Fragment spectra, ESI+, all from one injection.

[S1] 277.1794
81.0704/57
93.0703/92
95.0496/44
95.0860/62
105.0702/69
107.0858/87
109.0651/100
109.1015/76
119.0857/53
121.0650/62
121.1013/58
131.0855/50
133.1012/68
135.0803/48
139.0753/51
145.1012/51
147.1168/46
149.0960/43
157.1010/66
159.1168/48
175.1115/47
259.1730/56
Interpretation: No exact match. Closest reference: Eremofortin B, CC(C)=C1CC2(C)C(=CC1=O)C1OC1C(O)C2C ([M+H]+ 249.1485), shifted by +28.0313 (+C2H4). Likely C17H24O3, observed as [M+H]+. The link is tentative. Elutes at 3.4 min.

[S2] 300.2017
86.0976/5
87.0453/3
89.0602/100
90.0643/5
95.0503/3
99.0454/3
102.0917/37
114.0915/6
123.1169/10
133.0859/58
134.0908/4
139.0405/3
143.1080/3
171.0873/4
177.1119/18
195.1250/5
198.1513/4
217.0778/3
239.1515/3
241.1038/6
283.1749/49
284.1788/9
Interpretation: Assigned ions: 283.1749 C12H27O7+, 89.0602 C4H9O2+. Composition C12H30NO7+; not identified further. Estimated probability 1.00. Elutes at 1.0 min.

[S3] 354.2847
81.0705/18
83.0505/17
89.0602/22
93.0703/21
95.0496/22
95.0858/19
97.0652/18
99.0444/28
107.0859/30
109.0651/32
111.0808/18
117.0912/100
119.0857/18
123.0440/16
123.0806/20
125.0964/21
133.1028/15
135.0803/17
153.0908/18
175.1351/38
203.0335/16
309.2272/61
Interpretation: Fragment formulas: 309.2272 C15H33O6+, 117.0912 C6H13O2+. Composition C17H40NO6+; not identified further. Estimated probability 0.93. Elutes at 2.9 min.

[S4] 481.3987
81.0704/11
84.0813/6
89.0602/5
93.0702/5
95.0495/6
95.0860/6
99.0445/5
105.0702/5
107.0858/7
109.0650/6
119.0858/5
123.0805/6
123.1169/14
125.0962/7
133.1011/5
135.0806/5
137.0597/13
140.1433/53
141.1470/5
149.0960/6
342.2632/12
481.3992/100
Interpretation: Likely formula C28H52N2O4 ([M+H]+, ion C28H53N2O4+). Estimated probability 0.95. Elutes at 3.3 min.
Candidates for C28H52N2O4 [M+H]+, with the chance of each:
  Bis(2,2,6,6-tetramethyl-4-piperidyl)sebacate, CC1(C)CC(OC(=O)CCCCCCCCC(=O)OC2CC(C)(C)NC(C)(C)C2)CC(C)(C)N1 0.16
  CC1(C)CC(OC(=O)C(CCCCCCCC(=O)O)C2CC(C)(C)NC(C)(C)C2)CC(C)(C)N1 0.04
  bis(2,2,4,6-tetramethylpiperidin-4-yl) decanedioate, CC1CC(C)(OC(=O)CCCCCCCCC(=O)OC2(C)CC(C)NC(C)(C)C2)CC(C)(C)N1 0.03
  bis(2,2,6,6-tetramethylpiperidin-3-yl) decanedioate, CC1(C)CCC(OC(=O)CCCCCCCCC(=O)OC2CCC(C)(C)NC2(C)C)C(C)(C)N1 0.03
  something else 0.74

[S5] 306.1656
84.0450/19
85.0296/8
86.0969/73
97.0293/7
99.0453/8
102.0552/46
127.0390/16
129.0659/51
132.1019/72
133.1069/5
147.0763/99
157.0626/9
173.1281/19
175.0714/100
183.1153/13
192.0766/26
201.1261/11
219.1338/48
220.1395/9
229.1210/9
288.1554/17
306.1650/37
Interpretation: Likely formula C12H23N3O6 ([M+H]+, ion C12H24N3O6+). Estimated probability 0.97. Elutes at 0.6 min.
Candidates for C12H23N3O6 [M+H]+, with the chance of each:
  Ser-Ser-Leu, CC(C)CC(NC(=O)C(CO)NC(=O)C(N)CO)C(=O)O 0.49
  Ser-Ser-Ile, CCC(C)C(NC(=O)C(CO)NC(=O)C(N)CO)C(=O)O 0.10
  something else 0.41

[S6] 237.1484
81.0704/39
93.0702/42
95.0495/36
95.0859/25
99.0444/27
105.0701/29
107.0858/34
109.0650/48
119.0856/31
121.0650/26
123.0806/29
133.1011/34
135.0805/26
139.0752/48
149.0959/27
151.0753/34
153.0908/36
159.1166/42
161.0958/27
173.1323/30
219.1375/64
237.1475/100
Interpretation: Level 3: related to the [M+H-2H2O]+ ion of Dihydroartemisinin, CC1CCC2C(C)C(O)OC3OC4(C)CCC1C32OO4, with -C (-12.0000 Da). That gives C14H21O3+. Treat the relationship as a lead only. Elutes at 3.2 min.

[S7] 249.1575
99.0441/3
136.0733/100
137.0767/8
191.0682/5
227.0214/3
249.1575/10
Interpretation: Composition C12H22N2NaO2+; not identified further. Estimated probability 0.99. Elutes at 1.1 min.

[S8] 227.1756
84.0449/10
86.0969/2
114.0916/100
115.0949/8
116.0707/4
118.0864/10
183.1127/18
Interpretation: Peaks explained: 183.1127 C9H15N2O2+, 114.0916 C6H12NO+. Composition C12H23N2O2+; not identified further. Estimated probability 0.96. Elutes at 1.1 min.

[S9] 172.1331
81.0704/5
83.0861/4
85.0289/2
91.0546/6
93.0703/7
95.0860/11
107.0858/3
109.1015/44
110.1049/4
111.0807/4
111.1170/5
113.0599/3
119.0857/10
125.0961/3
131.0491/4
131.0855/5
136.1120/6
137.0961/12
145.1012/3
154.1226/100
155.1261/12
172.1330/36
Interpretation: Fragment formulas: 154.1226 C9H16NO+, 137.0961 C9H13O+, 119.0857 C9H11+, 109.1015 C8H13+, 95.0860 C7H11+, 93.0703 C7H9+. Composition C9H18NO2+; not identified further. Estimated probability 1.00. Elutes at 2.2 min.

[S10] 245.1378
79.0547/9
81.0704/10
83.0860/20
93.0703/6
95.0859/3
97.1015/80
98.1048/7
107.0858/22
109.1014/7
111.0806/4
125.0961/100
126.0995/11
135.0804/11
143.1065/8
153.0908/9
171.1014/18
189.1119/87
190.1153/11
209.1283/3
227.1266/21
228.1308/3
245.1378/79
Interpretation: Main product ions: 189.1119 C9H17O4+, 107.0858 C8H11+, 97.1015 C7H13+, 83.0860 C6H11+. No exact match. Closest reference: Azelaic acid, O=C(O)CCCCCCCC(=O)O ([M+H]+ 189.1121), shifted by +56.0262 (+C3H4O). Likely C12H20O5, observed as [M+H]+. Treat the relationship as a lead only. Elutes at 2.6 min.

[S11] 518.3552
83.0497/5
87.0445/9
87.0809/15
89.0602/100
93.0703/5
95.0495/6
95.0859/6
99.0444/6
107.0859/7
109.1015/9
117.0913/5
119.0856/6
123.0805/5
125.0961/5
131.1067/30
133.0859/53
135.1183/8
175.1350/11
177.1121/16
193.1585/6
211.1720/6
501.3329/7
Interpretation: Likely formula C23H48O11 ([M+NH4]+, ion C23H52NO11+). Estimated probability 0.94. Elutes at 3.1 min.
Candidates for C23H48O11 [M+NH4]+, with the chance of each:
  CCCOCCOCCOCCOCCOCCOCCOCCOCCOCCOCCO 0.22
  CC(C)OCCOCCOCCOCCOCCOCCOCCOCCOCCOCCO 0.18
  something else 0.60

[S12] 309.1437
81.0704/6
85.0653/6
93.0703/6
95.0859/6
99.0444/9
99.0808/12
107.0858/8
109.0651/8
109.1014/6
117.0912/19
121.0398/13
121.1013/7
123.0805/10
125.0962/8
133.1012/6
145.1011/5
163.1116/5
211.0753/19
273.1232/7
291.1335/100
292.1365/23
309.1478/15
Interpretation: Likely formula C15H20N2O5 ([M+H]+, ion C15H21N2O5+). Estimated probability 0.88. Elutes at 2.9 min.

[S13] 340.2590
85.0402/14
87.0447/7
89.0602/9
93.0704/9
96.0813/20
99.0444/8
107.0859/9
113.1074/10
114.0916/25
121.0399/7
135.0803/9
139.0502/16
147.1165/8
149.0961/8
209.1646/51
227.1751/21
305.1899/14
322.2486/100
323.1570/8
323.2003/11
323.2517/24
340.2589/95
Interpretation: Main product ions: 322.2486 C18H32N3O2+, 227.1751 C12H23N2O2+, 209.1646 C12H21N2O+, 114.0916 C6H12NO+. Likely formula C18H33N3O3 ([M+H]+, ion C18H34N3O3+). Estimated probability 0.85. Elutes at 2.0 min.
Candidates, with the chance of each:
  O=C1CCCCCNC(=O)CCCCCNC(=O)CCCCCN1 as [M+H]+ 0.52
  6-[6-(6-aminohexanoylamino)hexanoylamino]hexanoic acid, NCCCCCC(=O)NCCCCCC(=O)NCCCCCC(=O)O as [M+H-H2O]+ 0.04
  something else 0.44

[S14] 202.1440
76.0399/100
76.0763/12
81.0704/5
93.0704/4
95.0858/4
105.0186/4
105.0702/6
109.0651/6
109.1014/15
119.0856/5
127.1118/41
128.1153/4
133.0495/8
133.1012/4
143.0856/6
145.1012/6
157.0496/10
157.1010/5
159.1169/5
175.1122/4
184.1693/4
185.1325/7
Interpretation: Neutral formula C10H19NO3 ([M+H]+); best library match Capryloylglycine, SMILES CCCCCCCC(=O)NCC(=O)O. Elutes at 3.5 min.

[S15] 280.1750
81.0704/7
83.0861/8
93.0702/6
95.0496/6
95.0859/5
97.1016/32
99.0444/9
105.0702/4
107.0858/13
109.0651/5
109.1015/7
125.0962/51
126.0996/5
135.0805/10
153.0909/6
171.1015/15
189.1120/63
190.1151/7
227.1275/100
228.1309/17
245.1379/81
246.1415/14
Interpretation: Likely formula C12H22O6 ([M+NH4]+, ion C12H26NO6+). Estimated probability 0.98. Elutes at 2.7 min.

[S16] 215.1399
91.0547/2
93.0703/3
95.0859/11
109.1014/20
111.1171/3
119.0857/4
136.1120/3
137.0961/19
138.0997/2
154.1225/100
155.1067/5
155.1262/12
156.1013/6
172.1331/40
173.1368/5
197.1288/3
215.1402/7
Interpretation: Likely formula C10H18N2O3 ([M+H]+, ion C10H19N2O3+). Estimated probability 0.95. Elutes at 2.2 min.
Candidates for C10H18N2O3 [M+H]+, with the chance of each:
  Dethiobiotin, CC1NC(=O)NC1CCCCCC(=O)O 0.39
  2-[1-[(carbamoylamino)methyl]cyclohexyl]acetic acid, NC(=O)NCC1(CC(=O)O)CCCCC1 0.04
  something else 0.57

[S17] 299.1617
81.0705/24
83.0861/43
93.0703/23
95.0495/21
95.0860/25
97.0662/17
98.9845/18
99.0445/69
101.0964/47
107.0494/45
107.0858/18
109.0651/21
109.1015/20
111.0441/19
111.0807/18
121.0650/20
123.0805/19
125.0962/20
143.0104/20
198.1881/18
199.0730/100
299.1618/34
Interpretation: Composition C17H24NaO3+; not identified further. This ion alone may not settle the call. Estimated probability 0.96. Elutes at 3.3 min.

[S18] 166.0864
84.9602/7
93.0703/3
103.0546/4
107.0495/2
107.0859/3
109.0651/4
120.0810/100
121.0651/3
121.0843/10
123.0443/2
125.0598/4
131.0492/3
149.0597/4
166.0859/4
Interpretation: Assigned ions: 149.0597 C9H9O2+, 120.0810 C8H10N+, 103.0546 C8H7+. Level 3: C9H11NO2 | [M+H]+ | Phenylalanine or isomer | c1ccccc1CC(N)C(=O)O. Elutes at 0.7 min.

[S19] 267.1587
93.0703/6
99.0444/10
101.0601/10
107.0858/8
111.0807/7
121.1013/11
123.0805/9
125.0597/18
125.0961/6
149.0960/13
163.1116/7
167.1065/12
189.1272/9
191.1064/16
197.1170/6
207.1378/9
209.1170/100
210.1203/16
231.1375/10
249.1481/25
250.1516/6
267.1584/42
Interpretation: Composition C15H23O4+; not identified further. Estimated probability 1.00. Elutes at 2.7 min.

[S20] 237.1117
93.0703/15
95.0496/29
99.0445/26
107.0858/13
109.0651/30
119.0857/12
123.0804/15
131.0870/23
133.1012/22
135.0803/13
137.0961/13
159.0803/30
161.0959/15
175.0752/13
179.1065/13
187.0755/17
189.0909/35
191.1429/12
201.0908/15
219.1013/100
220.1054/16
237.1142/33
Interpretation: Likely formula C13H16O4 ([M+H]+, ion C13H17O4+). Estimated probability 0.92. Elutes at 2.4 min.

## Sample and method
Source given for the study: environmental samples
Instrument: Q-Exactive
Preparation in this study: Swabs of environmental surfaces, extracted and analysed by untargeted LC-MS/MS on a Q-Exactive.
Setting: human habitat
Material: environmental swab
Title: MS Human Habitat Group 2
Tags: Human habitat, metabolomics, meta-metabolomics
